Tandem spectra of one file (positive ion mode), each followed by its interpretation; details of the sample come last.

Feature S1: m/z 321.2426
STRONG [>25%] at m/z 81.0701 [C6H9+]	91.0543 [C7H7+]	93.0700 [C7H9+]	99.0805 [C6H11O+]	105.0699 [C8H9+]	119.0856 [C9H11+]	131.0855 [C10H11+]	145.1011 [C11H13+]	147.1169 [C11H15+]	171.1168 [C13H15+]	189.1274 [C13H17O+]	303.2322 [C20H31O2+ (H2O lost)].
MEDIUM [5-25%] at m/z 79.0544 [C6H7+]	95.0857 [C7H11+]	129.0698 [C10H9+]	133.1012 [C10H13+]	201.1636 [C15H21+]	207.1382 [C13H19O2+].
Annotation: The ion is C20H33O3+. Elutes at 5.5 min.

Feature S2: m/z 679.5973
STRONG [>25%] at m/z 115.0866 [C5H11N2O+]	379.3314 [C23H43N2O2+]	679.5962 [precursor].
MEDIUM [5-25%] at m/z 116.0706 [C5H10NO2+]	265.2524 [C18H33O+]	361.3188	380.3144	397.3416 [C23H45N2O3+]	661.5867 [C41H77N2O4+ (H2O lost)].
WEAK [<5%] at m/z 463.6935	627.1415	667.3237	672.5682.
Annotation: Likely formula C41H78N2O5 ([M+H]+, ion C41H79N2O5+). Likely class: Carboxylic acids and derivatives. Elutes at 7.5 min.
Ranked candidates for C41H78N2O5 [M+H]+: CCCCCCCCC=CCCCCCCCC(=O)OC(CCCCCCCCCCCCCCC)CC(=O)NC(CCCN)C(=O)O (in silico), p=0.10 | CCCCCCCCC=CCCCCCCCC(=O)OC(CCCCCCCCC)CCCCCCCC(=O)NC(CCCN)C(=O)O, p=0.10 | none of these, p=0.80

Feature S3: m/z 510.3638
STRONG [>25%] at m/z 95.0857 [C7H11+]	97.0284 [C5H5O2+]	239.2370 [C16H31O+]	383.2798 [C22H39O5+]	401.2901 [C22H41O6+].
MEDIUM [5-25%] at m/z 81.0701 [C6H9+]	83.0857 [C6H11+]	85.0287 [C4H5O2+]	85.1014 [C6H13+]	97.1013 [C7H13+]	104.1075	109.1010 [C8H13+]	123.1170 [C9H15+]	127.0391 [C6H7O3+]	145.0500 [C6H9O4+]	184.0732 [C9H12O4+•]	221.2271 [C16H29+]	239.2612.
Annotation: Likely formula C25H48O9 ([M+NH4]+, ion C25H52NO9+). Elutes at 5.1 min.
Ranked candidates for C25H48O9 [M+NH4]+: CCCCCCCCCCCCCCCC(=O)OCC1OC(OCC(O)CO)C(O)C(O)C1O, p=0.14 | CCCCCCCCCCCCCCCC(=O)OCC1OC(OC(CO)CO)C(O)C(O)C1O (in silico), p=0.03 | none of these, p=0.83

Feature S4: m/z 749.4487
STRONG [>25%] at m/z 120.0809 [C8H10N+]	174.1279 [C12H16N+]	188.1434 [C13H18N+].
MEDIUM [5-25%] at m/z 105.0701 [C8H9+]	202.1225 [C13H16NO+]	242.2123 [C14H28NO2+]	274.1452	305.1860 [C17H25N2O3+]	359.2338 [C21H31N2O3+]	387.2282 [C22H31N2O4+]	389.2803 [C23H37N2O3+]	457.3422 [C28H45N2O3+]	485.3388 [C29H45N2O4+]	721.4536 [C41H61N4O7+ (CO lost)].
WEAK [<5%] at m/z 86.0967	234.1491 [C14H20NO2+]	333.1823 [C18H25N2O4+]	574.3851 [C32H52N3O6+].
Annotation: Likely formula C42H60N4O8 ([M+H]+, ion C42H61N4O8+). Likely class: Peptidomimetics. Elutes at 7.1 min.

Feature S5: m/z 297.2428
STRONG [>25%] at m/z 81.0700 [C6H9+]	95.0856 [C7H11+]	109.1012 [C8H13+]	121.1012 [C9H13+]	123.1167 [C9H15+]	147.1168 [C11H15+]	261.2213 [C18H29O+ (2 H2O lost)]	279.2320 [C18H31O2+ (H2O lost)].
MEDIUM [5-25%] at m/z 79.0543 [C6H7+]	93.0699 [C7H9+]	99.0805 [C6H11O+]	107.0855 [C8H11+]	131.0853 [C10H11+]	135.1169 [C10H15+]	137.1325 [C10H17+]	139.1119 [C9H15O+]	161.1325 [C12H17+]	243.2108 [C18H27+ (3 H2O lost)].
Annotation: The ion is C18H33O3+. Elutes at 5.4 min.

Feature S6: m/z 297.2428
STRONG [>25%] at m/z 81.0700 [C6H9+]	95.0855 [C7H11+]	109.1012 [C8H13+]	121.1012 [C9H13+]	279.2317 [C18H31O2+ (H2O lost)].
MEDIUM [5-25%] at m/z 79.0544 [C6H7+]	93.0700 [C7H9+]	99.0803 [C6H11O+]	107.0856 [C8H11+]	123.1165 [C9H15+]	125.0959 [C8H13O+]	133.1012 [C10H13+]	135.1169 [C10H15+]	147.1167 [C11H15+]	232.9274	243.2112 [C18H27+ (3 H2O lost)]	261.2219 [C18H29O+ (2 H2O lost)]	297.2411 [precursor].
Annotation: The ion is C18H33O3+. Elutes at 5.5 min.

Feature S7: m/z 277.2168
STRONG [>25%] at m/z 79.0545 [C6H7+]	93.0699 [C7H9+]	95.0856 [C7H11+]	107.0856 [C8H11+]	121.1012 [C9H13+]	135.1168 [C10H15+]	149.1325 [C11H17+]	277.2160 [precursor].
MEDIUM [5-25%] at m/z 81.0702 [C6H9+]	83.0856 [C6H11+]	91.0542 [C7H7+]	105.0699 [C8H9+]	109.1014 [C8H13+]	119.0855 [C9H11+]	131.0854 [C10H11+]	133.1011 [C10H13+]	147.1169 [C11H15+]	161.1323 [C12H17+].
Annotation: The ion is C18H29O2+. Elutes at 6.3 min.

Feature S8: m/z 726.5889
STRONG [>25%] at m/z 118.0864 [C5H12NO2+]	252.1443 [C10H22NO6+]	490.3726 [C26H52NO7+]	726.5871 [precursor].
MEDIUM [5-25%] at m/z 470.3447	472.3619 [C26H50NO6+]	488.3581 [C26H50NO7+].
WEAK [<5%] at m/z 89.0240	95.0486 [C6H7O+]	136.8750	216.1230 [C10H18NO4+]	524.0792	591.9614	612.5520.
Annotation: Formula only (level 4): C42H79NO8, [M+H]+. Elutes at 8.4 min.

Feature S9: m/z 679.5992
STRONG [>25%] at m/z 115.0867 [C5H11N2O+].
MEDIUM [5-25%] at m/z 91.8658	116.0707 [C5H10NO2+]	133.0973 [C5H13N2O2+]	361.3216 [C23H41N2O+]	379.3327 [C23H43N2O2+]	380.3150 [C23H42NO3+]	397.3425 [C23H45N2O3+]	679.5974 [precursor].
WEAK [<5%] at m/z 83.0859	95.0856	97.0761 [C5H9N2+]	108.9965	141.0656	265.2525	424.3414	635.2838.
Annotation: Likely formula C41H78N2O5 ([M+H]+, ion C41H79N2O5+). Likely class: Carboxylic acids and derivatives. Elutes at 8.1 min.
Ranked candidates for C41H78N2O5 [M+H]+: CCCCCCCCC=CCCCCCCCC(=O)OC(CCCCCCCCCCCCCCC)CC(=O)NC(CCCN)C(=O)O (in silico), p=0.10 | CCCCCCCCC=CCCCCCCCC(=O)OC(CCCCCCCCC)CCCCCCCC(=O)NC(CCCN)C(=O)O, p=0.10 | none of these, p=0.80

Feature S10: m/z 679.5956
STRONG [>25%] at m/z 115.0866 [C5H11N2O+]	379.3317 [C23H43N2O2+].
MEDIUM [5-25%] at m/z 116.0706 [C5H10NO2+]	361.3206 [C23H41N2O+]	380.3174 [C23H42NO3+]	397.3450	679.5982 [precursor].
WEAK [<5%] at m/z 133.0971	141.0662 [C6H9N2O2+]	210.0635	265.2528 [C18H33O+]	292.9755	320.3992	327.1360	462.7107	539.5879	661.5861.
Annotation: Likely formula C41H78N2O5 ([M+H]+, ion C41H79N2O5+). Likely class: Carboxylic acids and derivatives. Elutes at 7.8 min.
Ranked candidates for C41H78N2O5 [M+H]+: CCCCCCCCC=CCCCCCCCC(=O)OC(CCCCCCCCCCCCCCC)CC(=O)NC(CCCN)C(=O)O (in silico), p=0.10 | CCCCCCCCC=CCCCCCCCC(=O)OC(CCCCCCCCC)CCCCCCCC(=O)NC(CCCN)C(=O)O, p=0.10 | none of these, p=0.80

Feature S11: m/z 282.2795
STRONG [>25%] at m/z 81.0701 [C6H9+]	83.0857 [C6H11+]	95.0858 [C7H11+]	97.1013 [C7H13+]	135.1170 [C10H15+]	247.2419 [C18H31+ (H2O + NH3 lost)]	265.2530 [C18H33O+ (NH3 lost)]	282.2793 [precursor].
MEDIUM [5-25%] at m/z 97.0649 [C6H9O+]	100.0757 [C5H10NO+]	107.0856 [C8H11+]	109.1012 [C8H13+]	111.0805 [C7H11O+]	111.1169 [C8H15+]	114.0916 [C6H12NO+]	121.1012 [C9H13+]	149.1325 [C11H17+]	163.1484.
Annotation: Lipid FA 18:1 amide (C18H35NO, [M+H]+), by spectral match. Belongs to fatty acid amide. Elutes at 6.9 min.

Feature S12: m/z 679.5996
STRONG [>25%] at m/z 115.0867 [C5H11N2O+].
MEDIUM [5-25%] at m/z 116.0707 [C5H10NO2+]	361.3223 [C23H41N2O+]	379.3318 [C23H43N2O2+]	380.3170 [C23H42NO3+]	397.3432 [C23H45N2O3+]	679.5986 [precursor].
WEAK [<5%] at m/z 83.0859 [C6H11+]	91.8658	97.1009	109.1013	159.0767	290.9663	585.8795	661.5858.
Annotation: Likely formula C41H78N2O5 ([M+H]+, ion C41H79N2O5+). Likely class: Carboxylic acids and derivatives. Elutes at 8.3 min.
Ranked candidates for C41H78N2O5 [M+H]+: CCCCCCCCC=CCCCCCCCC(=O)OC(CCCCCCCCCCCCCCC)CC(=O)NC(CCCN)C(=O)O (in silico), p=0.10 | CCCCCCCCC=CCCCCCCCC(=O)OC(CCCCCCCCC)CCCCCCCC(=O)NC(CCCN)C(=O)O, p=0.10 | none of these, p=0.80

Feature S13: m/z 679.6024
STRONG [>25%] at m/z 115.0866 [C5H11N2O+]	379.3322 [C23H43N2O2+]	679.5970 [precursor].
MEDIUM [5-25%] at m/z 116.0706 [C5H10NO2+]	141.0659 [C6H9N2O2+]	361.3209 [C23H41N2O+]	380.3166 [C23H42NO3+]	397.3432 [C23H45N2O3+].
WEAK [<5%] at m/z 133.0966	661.5865 [C41H77N2O4+ (H2O lost)].
Annotation: Likely formula C41H78N2O5 ([M+H]+, ion C41H79N2O5+). Likely class: Carboxylic acids and derivatives. Elutes at 7.8 min.
Ranked candidates for C41H78N2O5 [M+H]+: CCCCCCCCC=CCCCCCCCC(=O)OC(CCCCCCCCCCCCCCC)CC(=O)NC(CCCN)C(=O)O (in silico), p=0.10 | CCCCCCCCC=CCCCCCCCC(=O)OC(CCCCCCCCC)CCCCCCCC(=O)NC(CCCN)C(=O)O, p=0.10 | none of these, p=0.80

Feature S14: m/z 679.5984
STRONG [>25%] at m/z 115.0866 [C5H11N2O+].
MEDIUM [5-25%] at m/z 116.0703 [C5H10NO2+]	361.3215 [C23H41N2O+]	379.3325 [C23H43N2O2+]	397.3438 [C23H45N2O3+]	679.5973 [precursor].
WEAK [<5%] at m/z 91.9244	127.9107	129.8308	188.1538	226.0283	331.9429	380.3154 [C23H42NO3+]	528.1434	585.5046.
Annotation: Likely formula C41H78N2O5 ([M+H]+, ion C41H79N2O5+). Likely class: Carboxylic acids and derivatives. Elutes at 7.4 min.
Ranked candidates for C41H78N2O5 [M+H]+: CCCCCCCCC=CCCCCCCCC(=O)OC(CCCCCCCCCCCCCCC)CC(=O)NC(CCCN)C(=O)O (in silico), p=0.10 | CCCCCCCCC=CCCCCCCCC(=O)OC(CCCCCCCCC)CCCCCCCC(=O)NC(CCCN)C(=O)O, p=0.10 | none of these, p=0.80

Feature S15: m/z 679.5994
STRONG [>25%] at m/z 115.0866 [C5H11N2O+].
MEDIUM [5-25%] at m/z 116.0710 [C5H10NO2+]	361.3209 [C23H41N2O+]	379.3315 [C23H43N2O2+]	380.3135	397.3446	661.5859 [C41H77N2O4+ (H2O lost)]	679.6005 [precursor].
WEAK [<5%] at m/z 168.1086	665.6796.
Annotation: Likely formula C41H78N2O5 ([M+H]+, ion C41H79N2O5+). Likely class: Carboxylic acids and derivatives. Elutes at 7.5 min.
Ranked candidates for C41H78N2O5 [M+H]+: CCCCCCCCC=CCCCCCCCC(=O)OC(CCCCCCCCCCCCCCC)CC(=O)NC(CCCN)C(=O)O (in silico), p=0.10 | CCCCCCCCC=CCCCCCCCC(=O)OC(CCCCCCCCC)CCCCCCCC(=O)NC(CCCN)C(=O)O, p=0.10 | none of these, p=0.80

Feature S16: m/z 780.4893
STRONG [>25%] at m/z 120.0808 [C8H10N+]	188.1433 [C13H18N+]	305.1855 [C17H25N2O3+]	735.4686 [C42H63N4O7+ (CH3NO lost)].
MEDIUM [5-25%] at m/z 86.0965 [C5H12N+]	234.1490 [C14H20NO2+]	256.2273 [C15H30NO2+]	288.1599 [C17H22NO3+]	373.2488 [C22H33N2O3+]	386.2691 [C24H36NO3+]	401.2434 [C23H33N2O4+]	403.2953 [C24H39N2O3+]	471.3573 [C29H47N2O3+]	588.4022 [C33H54N3O6+].
WEAK [<5%] at m/z 184.0734	216.1389 [C14H18NO+]	220.0967 [C12H14NO3+]	616.3951 [C34H54N3O7+].
Annotation: Likely formula C43H62N4O8 ([M+NH4]+, ion C43H66N5O8+). Likely class: Peptidomimetics. Elutes at 7.5 min.

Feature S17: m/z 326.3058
STRONG [>25%] at m/z 309.2783 [C20H37O2+ (NH3 lost)]	326.3056 [precursor].
MEDIUM [5-25%] at m/z 81.0701 [C6H9+]	83.0856 [C6H11+]	95.0856 [C7H11+]	97.1012 [C7H13+]	109.1015 [C8H13+]	111.1170 [C8H15+]	121.1012 [C9H13+]	308.2944 [C20H38NO+ (H2O lost)].
WEAK [<5%] at m/z 135.1162 [C10H15+]	289.1178.
Annotation: The ion is C20H40NO2+. Likely class: Organonitrogen compounds. Elutes at 6.2 min.

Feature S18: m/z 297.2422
STRONG [>25%] at m/z 81.0701 [C6H9+]	93.0700 [C7H9+]	95.0856 [C7H11+]	107.0854 [C8H11+]	109.1013 [C8H13+]	121.1010 [C9H13+]	123.1168 [C9H15+]	135.1167 [C10H15+]	232.9277	279.2316 [C18H31O2+ (H2O lost)].
MEDIUM [5-25%] at m/z 83.0856 [C6H11+]	97.1014 [C7H13+]	131.0854 [C10H11+]	137.1321 [C10H17+]	139.1119 [C9H15O+]	233.2273 [C17H29+ (CH2O2 + H2O lost)]	261.2217 [C18H29O+ (2 H2O lost)]	297.2426 [precursor].
Annotation: The ion is C18H33O3+. Elutes at 5.0 min.

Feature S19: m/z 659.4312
STRONG [>25%] at m/z 109.1013 [C8H13+].
MEDIUM [5-25%] at m/z 105.0697 [C8H9+]	107.0857 [C8H11+]	119.0858 [C9H11+]	121.1013 [C9H13+]	131.0855 [C10H11+]	133.1014 [C10H13+]	135.0805 [C9H11O+]	143.0856 [C11H11+]	145.1013 [C11H13+]	147.0807 [C10H11O+]	149.0964 [C10H13O+]	157.1011 [C12H13+]	159.0805 [C11H11O+]	161.0961 [C11H13O+]	173.1324 [C13H17+]	195.1171 [C15H15+]	197.1324 [C15H17+].
Annotation: Level 2: Fucoxanthin | C42H58O6 | [M+H]+ | CC(=O)OC1CC(C)(C)C(=C=CC(C)=CC=CC(C)=CC=CC=C(C)C=CC=C(C)C(=O)CC23OC2(C)CC(O)CC3(C)C)C(C)(O)C1. Class: Lipids and lipid-like molecules > Prenol lipids. Elutes at 6.9 min.

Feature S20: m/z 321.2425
STRONG [>25%] at m/z 151.1118 [C10H15O+]	321.2423 [precursor].
MEDIUM [5-25%] at m/z 123.0804 [C8H11O+]	179.1432 [C12H19O+]	303.2319 [C20H31O2+ (H2O lost)].
WEAK [<5%] at m/z 84.9682	95.0855	107.0854 [C8H11+]	109.0651 [C7H9O+]	121.1011	133.1007	155.1084	165.1277	189.1513	194.1604	256.0189	265.1819	276.9719.
Annotation: The ion is C20H33O3+. Elutes at 6.1 min.

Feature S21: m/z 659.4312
STRONG [>25%] at m/z 109.1013 [C8H13+].
MEDIUM [5-25%] at m/z 91.8658	105.0701 [C8H9+]	107.0855 [C8H11+]	119.0854 [C9H11+]	121.1014 [C9H13+]	135.0807 [C9H11O+]	145.1021 [C11H13+]	147.0806 [C10H11O+]	149.0962 [C10H13O+]	157.1013 [C12H13+]	159.0804 [C11H11O+]	159.1166 [C12H15+]	195.1174 [C15H15+]	209.1318 [C16H17+]	533.3665	592.4370	648.4346.
Annotation: C42H58O6, [M+H]+: Fucoxanthin or an isomer (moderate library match). C1(=C=CC(C)=CC=CC(C)=CC=CC=C(C)C=CC=C(C)C(=O)CC23OC2(C)CC(O)CC3(C)C)C(C)(C)CC(OC(C)=O)CC1(C)O. Belongs to Prenol lipids. Elutes at 7.9 min.

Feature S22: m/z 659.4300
STRONG [>25%] at m/z 109.1013 [C8H13+].
MEDIUM [5-25%] at m/z 105.0700 [C8H9+]	107.0857 [C8H11+]	119.0856 [C9H11+]	133.1011 [C10H13+]	135.0800 [C9H11O+]	145.1013 [C11H13+]	147.0806 [C10H11O+]	149.0963 [C10H13O+]	157.1015 [C12H13+]	159.0804 [C11H11O+]	171.1169 [C13H15+]	173.0961 [C12H13O+]	195.1174 [C15H15+]	199.1481 [C15H19+]	209.1320 [C16H17+]	213.1268 [C15H17O+]	225.1282 [C16H17O+].
Annotation: [M+H]+ of C42H58O6. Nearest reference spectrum Fucoxanthin, CC(=O)OC1CC(C)(C)C(=C=CC(C)=CC=CC(C)=CC=CC=C(C)C=CC=C(C)C(=O)CC23OC2(C)CC(O)CC3(C)C)C(C)(O)C1; the fit is partial, so an isomer is as likely. (Lipids and lipid-like molecules / Prenol lipids). Elutes at 7.8 min.

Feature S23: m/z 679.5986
STRONG [>25%] at m/z 115.0866 [C5H11N2O+]	379.3313 [C23H43N2O2+]	679.5954 [precursor].
MEDIUM [5-25%] at m/z 91.8661	116.0707 [C5H10NO2+]	380.3163 [C23H42NO3+]	397.3430 [C23H45N2O3+].
WEAK [<5%] at m/z 83.0855	91.8713	95.0861	97.0761	97.1009	159.0764	307.7538	361.3216 [C23H41N2O+]	399.2323	509.9652	661.5850.
Annotation: Likely formula C41H78N2O5 ([M+H]+, ion C41H79N2O5+). Likely class: Carboxylic acids and derivatives. Elutes at 7.6 min.
Ranked candidates for C41H78N2O5 [M+H]+: CCCCCCCCC=CCCCCCCCC(=O)OC(CCCCCCCCCCCCCCC)CC(=O)NC(CCCN)C(=O)O (in silico), p=0.10 | CCCCCCCCC=CCCCCCCCC(=O)OC(CCCCCCCCC)CCCCCCCC(=O)NC(CCCN)C(=O)O, p=0.10 | none of these, p=0.80

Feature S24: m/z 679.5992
STRONG [>25%] at m/z 115.0866 [C5H11N2O+]	379.3319 [C23H43N2O2+]	679.5986 [precursor].
MEDIUM [5-25%] at m/z 116.0705 [C5H10NO2+]	361.3211 [C23H41N2O+]	380.3159 [C23H42NO3+]	397.3420 [C23H45N2O3+].
WEAK [<5%] at m/z 81.0701 [C6H9+]	95.0857 [C7H11+]	97.1022	109.0706	109.1009	133.0970 [C5H13N2O2+]	164.1652	171.0342	205.2218	263.0759	661.5918.
Annotation: Likely formula C41H78N2O5 ([M+H]+, ion C41H79N2O5+). Likely class: Carboxylic acids and derivatives. Elutes at 8.0 min.
Ranked candidates for C41H78N2O5 [M+H]+: CCCCCCCCC=CCCCCCCCC(=O)OC(CCCCCCCCCCCCCCC)CC(=O)NC(CCCN)C(=O)O (in silico), p=0.10 | CCCCCCCCC=CCCCCCCCC(=O)OC(CCCCCCCCC)CCCCCCCC(=O)NC(CCCN)C(=O)O, p=0.10 | none of these, p=0.80

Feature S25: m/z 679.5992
STRONG [>25%] at m/z 115.0866 [C5H11N2O+]	379.3311 [C23H43N2O2+]	679.5974 [precursor].
MEDIUM [5-25%] at m/z 116.0707 [C5H10NO2+]	361.3238	380.3163 [C23H42NO3+]	397.3423 [C23H45N2O3+].
WEAK [<5%] at m/z 83.0858	109.1011	113.0714	133.0967 [C5H13N2O2+]	141.0655	149.1299	217.8766	265.2514.
Annotation: Likely formula C41H78N2O5 ([M+H]+, ion C41H79N2O5+). Likely class: Carboxylic acids and derivatives. Elutes at 8.2 min.
Ranked candidates for C41H78N2O5 [M+H]+: CCCCCCCCC=CCCCCCCCC(=O)OC(CCCCCCCCCCCCCCC)CC(=O)NC(CCCN)C(=O)O (in silico), p=0.10 | CCCCCCCCC=CCCCCCCCC(=O)OC(CCCCCCCCC)CCCCCCCC(=O)NC(CCCN)C(=O)O, p=0.10 | none of these, p=0.80

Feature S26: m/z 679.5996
STRONG [>25%] at m/z 115.0866 [C5H11N2O+]	379.3322 [C23H43N2O2+].
MEDIUM [5-25%] at m/z 116.0709 [C5H10NO2+]	361.3222 [C23H41N2O+]	380.3170 [C23H42NO3+]	397.3418 [C23H45N2O3+]	679.5992 [precursor].
WEAK [<5%] at m/z 201.0183	212.2168	218.1499	265.2526	382.7695	661.5924.
Annotation: Likely formula C41H78N2O5 ([M+H]+, ion C41H79N2O5+). Likely class: Carboxylic acids and derivatives. Elutes at 8.1 min.
Ranked candidates for C41H78N2O5 [M+H]+: CCCCCCCCC=CCCCCCCCC(=O)OC(CCCCCCCCCCCCCCC)CC(=O)NC(CCCN)C(=O)O (in silico), p=0.10 | CCCCCCCCC=CCCCCCCCC(=O)OC(CCCCCCCCC)CCCCCCCC(=O)NC(CCCN)C(=O)O, p=0.10 | none of these, p=0.80

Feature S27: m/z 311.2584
STRONG [>25%] at m/z 81.0701	95.0856 [C7H11+]	99.0805 [C6H11O+]	293.2472 [C19H33O2+ (H2O lost)].
MEDIUM [5-25%] at m/z 83.0859	93.0700	119.0853 [C9H11+]	121.1013 [C9H13+]	161.1328 [C12H17+]	177.1636 [C13H21+]	179.1433 [C12H19O+]	195.1751 [C13H23O+]	257.2260 [C19H29+ (3 H2O lost)]	275.2361 [C19H31O+ (2 H2O lost)]	311.2593 [precursor].
WEAK [<5%] at m/z 97.1013 [C7H13+]	109.1011 [C8H13+]	133.1009 [C10H13+].
Annotation: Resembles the [M+H]+ spectrum of FA 18:2;O (m/z 297.2424); the precursor differs by +CH2. (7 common, 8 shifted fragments) So [M+H]+ of C19H34O3. Probably one more CH2 (methylated form or homolog); the site is not known. The scaffold is a hypothesis. Elutes at 4.9 min.

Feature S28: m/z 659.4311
STRONG [>25%] at m/z 109.1013 [C8H13+].
MEDIUM [5-25%] at m/z 93.0697 [C7H9+]	95.0493 [C6H7O+]	119.0853 [C9H11+]	121.1010 [C9H13+]	131.0858 [C10H11+]	133.1014 [C10H13+]	135.0804 [C9H11O+]	145.1014 [C11H13+]	147.0809 [C10H11O+]	149.0963 [C10H13O+]	157.1011 [C12H13+]	161.0965 [C11H13O+]	185.1328 [C14H17+]	195.1173 [C15H15+]	209.1315	213.1263	215.1435 [C15H19O+].
Annotation: [M+H]+ of C42H58O6. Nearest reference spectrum Fucoxanthin, CC(=O)OC1CC(C)(C)C(=C=CC(C)=CC=CC(C)=CC=CC=C(C)C=CC=C(C)C(=O)CC23OC2(C)CC(O)CC3(C)C)C(C)(O)C1; the fit is partial, so an isomer is as likely. Class: Prenol lipids. Elutes at 7.1 min.

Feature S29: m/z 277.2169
STRONG [>25%] at m/z 79.0544 [C6H7+]	81.0700 [C6H9+]	93.0699 [C7H9+]	107.0855 [C8H11+]	121.1013 [C9H13+]	135.1168 [C10H15+]	277.2162 [precursor].
MEDIUM [5-25%] at m/z 91.0544 [C7H7+]	95.0493 [C6H7O+]	95.0856 [C7H11+]	105.0698 [C8H9+]	109.1014 [C8H13+]	119.0857 [C9H11+]	131.0856 [C10H11+]	133.1014 [C10H13+]	149.1323 [C11H17+]	161.1322 [C12H17+]	221.1535 [C14H21O2+ (C4H8 lost)].
Annotation: The ion is C18H29O2+. Elutes at 6.2 min.

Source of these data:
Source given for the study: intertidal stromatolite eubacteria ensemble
Mass spectrometer: Q Exactive
Preparation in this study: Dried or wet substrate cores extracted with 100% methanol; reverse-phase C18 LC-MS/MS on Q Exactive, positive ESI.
This injection: material: stromatolite substrate core; method: C18 reverse phase, positive ESI, Q Exactive; time: day 2; setting: Middle of pool; core depth: middle; extract: methanol (100%)
Title: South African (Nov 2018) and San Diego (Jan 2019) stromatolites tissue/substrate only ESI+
